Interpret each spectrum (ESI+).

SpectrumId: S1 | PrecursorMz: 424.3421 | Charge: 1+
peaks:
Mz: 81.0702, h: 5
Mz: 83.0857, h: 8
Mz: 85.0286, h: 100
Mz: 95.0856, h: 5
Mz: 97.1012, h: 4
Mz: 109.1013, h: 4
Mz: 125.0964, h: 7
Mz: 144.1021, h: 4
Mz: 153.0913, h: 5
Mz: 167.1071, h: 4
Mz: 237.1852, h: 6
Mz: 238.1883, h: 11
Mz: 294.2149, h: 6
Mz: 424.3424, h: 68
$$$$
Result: Ion formula C25H46NO4+; adduct and structure open. RT = 10.4 min.
Fragment ions: 81.0702: C6H9+; 83.0857: C6H11+; 85.0286: C4H5O2+; 95.0856: C7H11+; 125.0964: C8H13O+; 153.0913: C9H13O2+; 237.1852: C15H25O2+ (loss of C10H21NO2); 424.3424: precursor

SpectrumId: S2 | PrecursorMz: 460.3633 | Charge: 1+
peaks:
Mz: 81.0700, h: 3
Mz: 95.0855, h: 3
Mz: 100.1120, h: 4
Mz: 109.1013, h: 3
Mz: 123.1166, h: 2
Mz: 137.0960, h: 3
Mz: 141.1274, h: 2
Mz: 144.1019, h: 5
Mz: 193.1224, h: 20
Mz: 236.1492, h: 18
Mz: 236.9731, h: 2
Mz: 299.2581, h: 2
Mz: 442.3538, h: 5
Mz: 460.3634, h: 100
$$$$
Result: Level 3: LDGTS 15:0 | C25H49NO6 | [M+H]+. RT = 10.4 min.
Fragment ions: 81.0700: C6H9+; 95.0855: C7H11+; 100.1120: C6H14N+; 109.1013: C8H13+; 123.1166: C9H15+; 137.0960: C9H13O+; 141.1274: C9H17O+; 144.1019: C7H14NO2+; 193.1224: C12H17O2+; 236.1492: C10H22NO5+; 299.2581: C18H35O3+ (loss of C7H15NO3); 442.3538: C25H48NO5+ (loss of H2O); 460.3634: precursor

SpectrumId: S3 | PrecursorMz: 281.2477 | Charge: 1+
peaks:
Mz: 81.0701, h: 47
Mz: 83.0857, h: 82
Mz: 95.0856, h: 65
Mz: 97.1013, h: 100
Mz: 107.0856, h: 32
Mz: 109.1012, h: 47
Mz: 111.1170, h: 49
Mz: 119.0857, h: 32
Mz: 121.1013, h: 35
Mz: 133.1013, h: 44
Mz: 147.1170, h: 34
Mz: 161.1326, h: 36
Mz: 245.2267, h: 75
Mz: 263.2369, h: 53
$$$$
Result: Likely formula C18H32O2 ([M+H]+, ion C18H33O2+). Likely class: Fatty Acyls. RT = 10.5 min.
Fragment ions: 81.0701: C6H9+; 83.0857: C6H11+ (loss of C12H22O2); 95.0856: C7H11+ (loss of C11H22O2); 97.1013: C7H13+ (loss of C11H20O2); 107.0856: C8H11+ (loss of C10H22O2); 109.1012: C8H13+ (loss of C10H20O2); 111.1170: C8H15+ (loss of C10H18O2); 119.0857: C9H11+ (loss of C9H22O2); 121.1013: C9H13+ (loss of C9H20O2); 133.1013: C10H13+ (loss of C8H20O2); 147.1170: C11H15+ (loss of C7H18O2); 245.2267: C18H29+ (loss of 2 H2O); 263.2369: C18H31O+ (loss of H2O)

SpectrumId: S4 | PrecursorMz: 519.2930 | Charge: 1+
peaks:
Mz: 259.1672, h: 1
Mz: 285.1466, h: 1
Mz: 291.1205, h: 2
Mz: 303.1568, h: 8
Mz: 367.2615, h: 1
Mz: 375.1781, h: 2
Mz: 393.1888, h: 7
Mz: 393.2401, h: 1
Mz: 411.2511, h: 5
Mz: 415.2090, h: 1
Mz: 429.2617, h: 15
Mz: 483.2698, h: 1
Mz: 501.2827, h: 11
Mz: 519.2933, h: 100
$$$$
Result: Likely formula C27H44O8 ([M+Na]+, ion C27H44NaO8+). RT = 10.3 min.
Fragment ions: 259.1672: C15H24NaO2+; 285.1466: C16H22NaO3+; 291.1205: C14H20NaO5+; 303.1568: C16H24NaO4+; 367.2615: C23H36NaO2+ (loss of C4H8O6); 375.1781: C19H28NaO6+ (loss of C8H16O2); 393.1888: C19H30NaO7+ (loss of C8H14O); 411.2511: C24H36NaO4+ (loss of C3H8O4); 415.2090: C22H32NaO6+ (loss of C5H12O2); 429.2617: C24H38NaO5+ (loss of C3H6O3); 501.2827: C27H42NaO7+ (loss of H2O); 519.2933: precursor

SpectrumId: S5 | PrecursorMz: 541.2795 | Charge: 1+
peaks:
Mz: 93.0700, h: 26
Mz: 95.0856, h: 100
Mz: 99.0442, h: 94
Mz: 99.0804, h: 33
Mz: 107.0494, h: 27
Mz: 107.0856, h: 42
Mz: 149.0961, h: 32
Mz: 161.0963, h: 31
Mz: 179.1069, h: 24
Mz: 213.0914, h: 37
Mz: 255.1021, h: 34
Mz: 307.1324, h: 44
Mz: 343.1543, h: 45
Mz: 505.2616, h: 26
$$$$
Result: Ion formula C31H41O8+; adduct and structure open. RT = 10.4 min.
Fragment ions: 93.0700: C7H9+; 95.0856: C7H11+; 99.0442: C5H7O2+; 99.0804: C6H11O+; 107.0494: C7H7O+; 107.0856: C8H11+; 149.0961: C10H13O+; 161.0963: C11H13O+; 179.1069: C11H15O2+; 213.0914: C14H13O2+; 255.1021: C16H15O3+; 307.1324: C20H19O3+; 343.1543: C20H23O5+ (loss of C11H18O3)

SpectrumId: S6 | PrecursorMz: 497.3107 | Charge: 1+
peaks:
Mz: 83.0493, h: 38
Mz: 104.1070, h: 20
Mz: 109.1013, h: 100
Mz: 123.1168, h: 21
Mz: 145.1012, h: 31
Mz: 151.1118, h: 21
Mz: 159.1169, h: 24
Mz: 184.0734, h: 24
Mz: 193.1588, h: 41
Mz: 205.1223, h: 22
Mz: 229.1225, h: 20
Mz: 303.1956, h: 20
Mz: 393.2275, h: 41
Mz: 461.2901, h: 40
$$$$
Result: Ion formula C27H45O8+; adduct and structure open. RT = 10.3 min.
Fragment ions: 83.0493: C5H7O+; 109.1013: C8H13+; 123.1168: C9H15+; 145.1012: C11H13+; 151.1118: C10H15O+; 159.1169: C12H15+; 184.0734: C9H12O4+•; 193.1588: C13H21O+; 205.1223: C13H17O2+; 229.1225: C15H17O2+; 303.1956: C19H27O3+ (loss of C8H18O5); 393.2275: C22H33O6+ (loss of C5H12O2); 461.2901: C27H41O6+ (loss of 2 H2O)

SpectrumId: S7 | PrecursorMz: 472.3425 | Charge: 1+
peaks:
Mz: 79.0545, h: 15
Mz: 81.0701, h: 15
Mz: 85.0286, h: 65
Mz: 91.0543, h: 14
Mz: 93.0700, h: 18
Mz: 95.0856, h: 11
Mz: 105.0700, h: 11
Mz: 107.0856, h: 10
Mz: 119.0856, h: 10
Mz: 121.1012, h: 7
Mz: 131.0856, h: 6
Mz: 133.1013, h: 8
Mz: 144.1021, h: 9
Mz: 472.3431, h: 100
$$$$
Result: [M]+ of C29H46NO4. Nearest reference: CAR 22:6; the fit is partial. Belongs to acylcarnitine. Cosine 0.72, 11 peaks. RT = 10.3 min.
Fragment ions: 79.0545: C6H7+; 81.0701: C6H9+; 85.0286: C4H5O2+; 91.0543: C7H7+; 93.0700: C7H9+; 95.0856: C7H11+; 107.0856: C8H11+; 131.0856: C10H11+; 144.1021: C7H14NO2+; 472.3431: precursor

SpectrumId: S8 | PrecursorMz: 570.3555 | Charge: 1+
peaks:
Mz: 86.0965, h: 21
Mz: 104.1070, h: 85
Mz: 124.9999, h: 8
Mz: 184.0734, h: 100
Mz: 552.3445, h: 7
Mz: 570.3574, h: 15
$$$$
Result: Level 3: LPC 22:5 | C30H52NO7P | [M+H]+. RT = 10.3 min.
Fragment ions: 86.0965: C5H12N+; 104.1070: C5H14NO+; 124.9999: C2H6O4P+; 184.0734: C5H15NO4P+; 552.3445: C30H51NO6P+ (loss of H2O); 570.3574: precursor

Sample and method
Source given for the study: environmental samples
Instrument: Q Exactive
Run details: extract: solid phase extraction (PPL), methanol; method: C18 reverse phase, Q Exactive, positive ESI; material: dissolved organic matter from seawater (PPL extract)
Study: Lab ETNP 2017 and 2018
Keywords: DOM, marine metabolomes
MassIVE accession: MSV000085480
